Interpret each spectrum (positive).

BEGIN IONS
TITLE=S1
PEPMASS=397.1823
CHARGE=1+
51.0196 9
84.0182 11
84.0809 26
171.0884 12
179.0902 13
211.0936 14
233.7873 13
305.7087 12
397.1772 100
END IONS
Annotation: No annotation. Observed at 3.7 min.

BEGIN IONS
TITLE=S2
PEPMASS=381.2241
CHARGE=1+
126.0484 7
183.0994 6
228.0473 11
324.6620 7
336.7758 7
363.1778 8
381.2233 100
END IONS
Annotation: No annotation. Observed at 4.0 min.

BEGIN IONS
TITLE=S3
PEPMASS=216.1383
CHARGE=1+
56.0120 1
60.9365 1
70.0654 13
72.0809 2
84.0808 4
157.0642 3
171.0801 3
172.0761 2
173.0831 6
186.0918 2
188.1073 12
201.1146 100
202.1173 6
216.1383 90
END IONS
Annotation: Likely formula C14H17NO ([M+H]+, ion C14H18NO+). Observed at 3.1 min.
Peak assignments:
- 70.0654 = C4H8N+
- 188.1073 = C12H14NO+
- 201.1146 = C13H15NO+•
- 216.1383 = C14H18NO+ (precursor)
Chance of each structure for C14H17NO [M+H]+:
- 0.06 6-methoxy-4a-methyl-1,2,3,4-tetrahydrocarbazole, COc1ccc2c(c1)C1(C)CCCCC1=N2
- 0.05 7-methoxy-9-methyl-1,2,3,4-tetrahydrocarbazole, COc1ccc2c3c(n(C)c2c1)CCCC3
- 0.05 8-methoxy-5-methyl-2,3,4,9-tetrahydro-1H-carbazole, COc1ccc(C)c2c3c([nH]c12)CCCC3
- 0.04 COc1cc2c3c(c1)c(C)c(C)n3CCC2
- 0.04 8-methoxy-9-methyl-1,2,3,4-tetrahydrocarbazole, COc1cccc2c3c(n(C)c12)CCCC3
- 0.76 something else

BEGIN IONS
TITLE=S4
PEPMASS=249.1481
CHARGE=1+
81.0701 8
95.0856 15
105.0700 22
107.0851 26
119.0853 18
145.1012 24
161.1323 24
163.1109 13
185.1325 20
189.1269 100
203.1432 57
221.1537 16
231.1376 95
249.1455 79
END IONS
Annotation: No annotation. Observed at 3.0 min.

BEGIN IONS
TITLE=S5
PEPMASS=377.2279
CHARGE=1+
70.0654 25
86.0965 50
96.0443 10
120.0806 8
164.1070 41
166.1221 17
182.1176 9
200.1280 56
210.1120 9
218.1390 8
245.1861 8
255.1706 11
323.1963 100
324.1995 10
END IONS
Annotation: Likely formula C17H32N2O7 ([M+H]+, ion C17H33N2O7+). Observed at 3.1 min.
Peak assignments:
- 70.0654 = C4H8N+
- 86.0965 = C5H12N+
- 96.0443 = C5H6NO+
- 120.0806 = C8H10N+
- 164.1070 = C10H14NO+
- 166.1221 = C10H16NO+
- 182.1176 = C10H16NO2+
- 200.1280 = C10H18NO3+
- 218.1390 = C10H20NO4+
- 245.1861 = C12H25N2O3+
- 255.1706 = C13H23N2O3+
- 323.1963 = C17H27N2O4+

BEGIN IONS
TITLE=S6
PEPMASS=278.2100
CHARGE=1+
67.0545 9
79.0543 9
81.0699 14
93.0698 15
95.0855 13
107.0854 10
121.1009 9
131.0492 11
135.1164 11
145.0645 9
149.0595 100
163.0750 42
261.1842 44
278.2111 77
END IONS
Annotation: The ion is C17H28NO2+. Observed at 4.1 min.
Peak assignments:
- 67.0545 = C5H7+
- 79.0543 = C6H7+
- 81.0699 = C6H9+
- 93.0698 = C7H9+
- 95.0855 = C7H11+
- 107.0854 = C8H11+
- 121.1009 = C9H13+
- 131.0492 = C9H7O+
- 135.1164 = C10H15+
- 145.0645 = C10H9O+
- 149.0595 = C9H9O2+
- 163.0750 = C10H11O2+
- 261.1842 = C17H25O2+
- 278.2111 = C17H28NO2+ (precursor)

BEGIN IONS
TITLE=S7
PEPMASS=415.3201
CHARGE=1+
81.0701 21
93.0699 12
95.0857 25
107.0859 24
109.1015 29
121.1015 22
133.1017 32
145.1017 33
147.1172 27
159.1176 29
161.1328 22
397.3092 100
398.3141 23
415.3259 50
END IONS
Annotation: No confident match or formula. Observed at 5.1 min.

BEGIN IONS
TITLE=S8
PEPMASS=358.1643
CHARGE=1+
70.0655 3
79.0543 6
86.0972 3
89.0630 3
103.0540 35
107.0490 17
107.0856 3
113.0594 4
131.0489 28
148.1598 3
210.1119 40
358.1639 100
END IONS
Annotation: Ion formula probably C20H24NO5+. Observed at 3.7 min.
Peak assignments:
- 70.0655 = C4H8N+
- 79.0543 = C6H7+
- 86.0972 = C5H12N+
- 103.0540 = C8H7+
- 107.0490 = C7H7O+
- 107.0856 = C8H11+
- 113.0594 = C6H9O2+
- 131.0489 = C9H7O+
- 210.1119 = C11H16NO3+
- 358.1639 = C20H24NO5+ (precursor)

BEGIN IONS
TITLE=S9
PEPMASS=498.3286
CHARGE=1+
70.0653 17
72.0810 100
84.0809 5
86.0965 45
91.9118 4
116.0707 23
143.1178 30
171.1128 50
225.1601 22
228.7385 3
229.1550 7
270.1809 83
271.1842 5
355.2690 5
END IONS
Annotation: Likely formula C24H43N5O6 ([M+H]+, ion C24H44N5O6+). Observed at 3.3 min.
Peak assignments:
- 70.0653 = C4H8N+
- 72.0810 = C4H10N+
- 84.0809 = C5H10N+
- 86.0965 = C5H12N+
- 116.0707 = C5H10NO2+
- 143.1178 = C7H15N2O+
- 171.1128 = C8H15N2O2+
- 225.1601 = C12H21N2O2+
- 229.1550 = C11H21N2O3+
- 270.1809 = C13H24N3O3+
- 355.2690 = C18H35N4O3+

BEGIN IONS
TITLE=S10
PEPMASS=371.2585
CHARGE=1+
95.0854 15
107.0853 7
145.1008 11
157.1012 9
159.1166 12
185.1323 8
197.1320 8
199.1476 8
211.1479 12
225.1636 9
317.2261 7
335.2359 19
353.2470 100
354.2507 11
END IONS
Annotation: No confident match or formula. Observed at 4.0 min.

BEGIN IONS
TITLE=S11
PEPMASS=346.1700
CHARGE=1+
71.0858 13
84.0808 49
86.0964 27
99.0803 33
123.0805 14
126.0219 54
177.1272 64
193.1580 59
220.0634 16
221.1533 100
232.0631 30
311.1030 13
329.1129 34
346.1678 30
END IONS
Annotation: The ion is C16H28NO5S+. Observed at 3.1 min.
Peak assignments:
- 71.0858 = C5H11+
- 84.0808 = C5H10N+
- 86.0964 = C5H12N+
- 99.0803 = C6H11O+
- 123.0805 = C8H11O+
- 126.0219 = C2H8NO3S+
- 177.1272 = C12H17O+
- 193.1580 = C13H21O+
- 220.0634 = C8H14NO4S+
- 221.1533 = C14H21O2+
- 232.0631 = C9H14NO4S+
- 346.1678 = C16H28NO5S+ (precursor)

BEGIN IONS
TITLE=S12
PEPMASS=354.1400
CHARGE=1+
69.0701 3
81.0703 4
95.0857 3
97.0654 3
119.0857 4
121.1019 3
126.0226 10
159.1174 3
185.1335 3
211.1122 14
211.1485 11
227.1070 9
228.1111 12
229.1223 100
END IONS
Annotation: No annotation. Observed at 3.6 min.

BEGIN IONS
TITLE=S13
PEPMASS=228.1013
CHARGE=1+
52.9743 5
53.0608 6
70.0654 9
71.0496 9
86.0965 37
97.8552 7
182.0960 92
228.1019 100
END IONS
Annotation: The ion is C14H14NO2+. Observed at 3.7 min.
Peak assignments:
- 70.0654 = C4H8N+
- 71.0496 = C4H7O+
- 182.0960 = C13H12N+
- 228.1019 = C14H14NO2+ (precursor)

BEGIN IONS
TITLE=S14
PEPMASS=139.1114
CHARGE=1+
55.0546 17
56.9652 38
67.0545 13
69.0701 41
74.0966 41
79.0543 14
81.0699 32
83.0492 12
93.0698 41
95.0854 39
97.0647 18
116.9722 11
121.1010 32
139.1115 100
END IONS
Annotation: The ion is C9H15O+. Observed at 4.6 min.
Peak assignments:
- 55.0546 = C4H7+
- 67.0545 = C5H7+
- 69.0701 = C5H9+
- 79.0543 = C6H7+
- 81.0699 = C6H9+
- 83.0492 = C5H7O+
- 93.0698 = C7H9+
- 95.0854 = C7H11+
- 97.0647 = C6H9O+
- 121.1010 = C9H13+
- 139.1115 = C9H15O+ (precursor)
Chance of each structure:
- 0.05 Trans,cis-2,6-Nonadienal, CCC=CCCC=CC=O as [M+H]+
- 0.05 4-Hydroxynonenal, CCCCCC(O)C=CC=O as [M+H-H2O]+
- 0.03 2-prop-2-enylcyclohexan-1-one, C=CCC1CCCCC1=O as [M+H]+
- 0.87 something else

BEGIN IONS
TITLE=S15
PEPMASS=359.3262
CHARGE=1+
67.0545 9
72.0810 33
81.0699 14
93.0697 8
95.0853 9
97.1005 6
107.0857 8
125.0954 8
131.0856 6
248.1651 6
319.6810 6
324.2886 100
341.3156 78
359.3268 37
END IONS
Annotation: Likely formula C20H42N2O3 ([M+H]+, ion C20H43N2O3+). Observed at 4.7 min.
Peak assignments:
- 67.0545 = C5H7+
- 72.0810 = C4H10N+
- 81.0699 = C6H9+
- 93.0697 = C7H9+
- 95.0853 = C7H11+
- 97.1005 = C7H13+
- 107.0857 = C8H11+
- 125.0954 = C8H13O+
- 131.0856 = C10H11+
- 324.2886 = C20H38NO2+
- 341.3156 = C20H41N2O2+
- 359.3268 = C20H43N2O3+ (precursor)
Chance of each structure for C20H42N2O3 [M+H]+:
- 0.09 NCCCCNC(=O)CCCCCCCCC(O)CCCCCCO (in silico)
- 0.07 NCCCCNC(=O)CCCCCCCC(O)CCCCCCCO (in silico)
- 0.84 something else

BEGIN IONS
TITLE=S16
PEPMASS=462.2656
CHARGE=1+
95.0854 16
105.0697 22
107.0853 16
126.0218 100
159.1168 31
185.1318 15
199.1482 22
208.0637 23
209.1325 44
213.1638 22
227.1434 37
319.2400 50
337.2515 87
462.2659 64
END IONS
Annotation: Level 3: related to the [M+H-2H2O]+ ion of Taurocholic acid, CC(CCC(=O)NCCS(=O)(=O)O)C1CCC2C3C(O)CC4CC(O)CCC4(C)C3CC(O)C12C, with -H2O (-18.0106 Da). That gives C26H40NO4S+. Treat the relationship as a lead only. Observed at 4.8 min.
Peak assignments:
- 95.0854 = C7H11+
- 105.0697 = C8H9+
- 107.0853 = C8H11+
- 126.0218 = C2H8NO3S+
- 159.1168 = C12H15+
- 185.1318 = C14H17+
- 199.1482 = C15H19+
- 208.0637 = C7H14NO4S+
- 209.1325 = C16H17+
- 213.1638 = C16H21+
- 227.1434 = C16H19O+
- 319.2400 = C24H31+
- 337.2515 = C24H33O+
- 462.2659 = C26H40NO4S+ (precursor)

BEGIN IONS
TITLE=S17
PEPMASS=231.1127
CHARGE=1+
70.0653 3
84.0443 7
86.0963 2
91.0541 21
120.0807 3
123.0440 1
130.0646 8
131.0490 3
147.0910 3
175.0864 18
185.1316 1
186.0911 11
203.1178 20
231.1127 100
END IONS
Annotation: The ion is C13H15N2O2+. Observed at 3.2 min.
Peak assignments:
- 70.0653 = C4H8N+
- 84.0443 = C4H6NO+
- 91.0541 = C7H7+
- 120.0807 = C8H10N+
- 123.0440 = C7H7O2+
- 130.0646 = C9H8N+
- 131.0490 = C9H7O+
- 147.0910 = C9H11N2+
- 175.0864 = C10H11N2O+
- 186.0911 = C12H12NO+
- 203.1178 = C12H15N2O+
- 231.1127 = C13H15N2O2+ (precursor)
Chance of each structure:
- 0.12 3-benzyl-6-(2-hydroxyethyl)piperazine-2,5-dione, O=C1NC(Cc2ccccc2)C(=O)NC1CCO as [M+H-H2O]+
- 0.06 O=C1NC2CCC(=O)N2C1Cc1ccccc1 as [M+H]+
- 0.82 something else

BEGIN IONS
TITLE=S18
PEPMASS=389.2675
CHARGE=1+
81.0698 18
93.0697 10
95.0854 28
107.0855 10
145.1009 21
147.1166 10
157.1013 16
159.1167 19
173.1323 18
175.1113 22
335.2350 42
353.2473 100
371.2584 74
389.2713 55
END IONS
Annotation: [M+H]+ of C24H36O4; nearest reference CC(CCC(=O)O)C1CCC2C3C(=O)CC4CC(=O)CCC4(C)C3CCC12C, or a close isomer. Observed at 4.3 min.
Peak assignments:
- 81.0698 = C6H9+
- 93.0697 = C7H9+
- 95.0854 = C7H11+
- 107.0855 = C8H11+
- 145.1009 = C11H13+
- 147.1166 = C11H15+
- 157.1013 = C12H13+
- 159.1167 = C12H15+
- 173.1323 = C13H17+
- 175.1113 = C12H15O+
- 353.2473 = C24H33O2+
- 371.2584 = C24H35O3+
- 389.2713 = C24H37O4+ (precursor)

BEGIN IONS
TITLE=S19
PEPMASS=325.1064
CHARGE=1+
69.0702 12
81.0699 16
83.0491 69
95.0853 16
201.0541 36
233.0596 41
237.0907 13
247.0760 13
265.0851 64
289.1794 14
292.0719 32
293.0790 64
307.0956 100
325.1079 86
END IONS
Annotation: The ion is C19H17O5+. Observed at 3.9 min.
Peak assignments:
- 69.0702 = C5H9+
- 81.0699 = C6H9+
- 83.0491 = C5H7O+
- 95.0853 = C7H11+
- 201.0541 = C12H9O3+
- 233.0596 = C16H9O2+
- 237.0907 = C16H13O2+
- 247.0760 = C17H11O2+
- 265.0851 = C17H13O3+
- 292.0719 = C18H12O4+•
- 293.0790 = C18H13O4+
- 307.0956 = C19H15O4+
- 325.1079 = C19H17O5+ (precursor)

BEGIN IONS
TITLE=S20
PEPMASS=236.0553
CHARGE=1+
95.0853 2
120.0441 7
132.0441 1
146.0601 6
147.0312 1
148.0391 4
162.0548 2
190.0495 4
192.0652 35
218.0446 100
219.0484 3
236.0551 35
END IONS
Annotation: Likely formula C11H9NO5 ([M+H]+, ion C11H10NO5+). Observed at 3.1 min.
Peak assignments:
- 120.0441 = C7H6NO+
- 146.0601 = C9H8NO+
- 192.0652 = C10H10NO3+
- 218.0446 = C11H8NO4+
- 236.0551 = C11H10NO5+ (precursor)

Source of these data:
Sample origin: Mus musculus
Acquired on: Q Exactive
Preparation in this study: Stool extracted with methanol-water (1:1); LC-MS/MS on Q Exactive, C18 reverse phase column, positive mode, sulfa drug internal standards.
Treatment: MV
Sleep: ad libitum
Strain: C57BL/6N
Method: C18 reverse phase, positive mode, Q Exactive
Extract: methanol-water (1:1)
Latitude and longitude as deposited: 42.06 N, 87.67 W
Time: necropsy
Material: stool
Dataset: ONR Primary - Stool
Tags: sleep, GNPS, ONR, Stool, Metabolomics
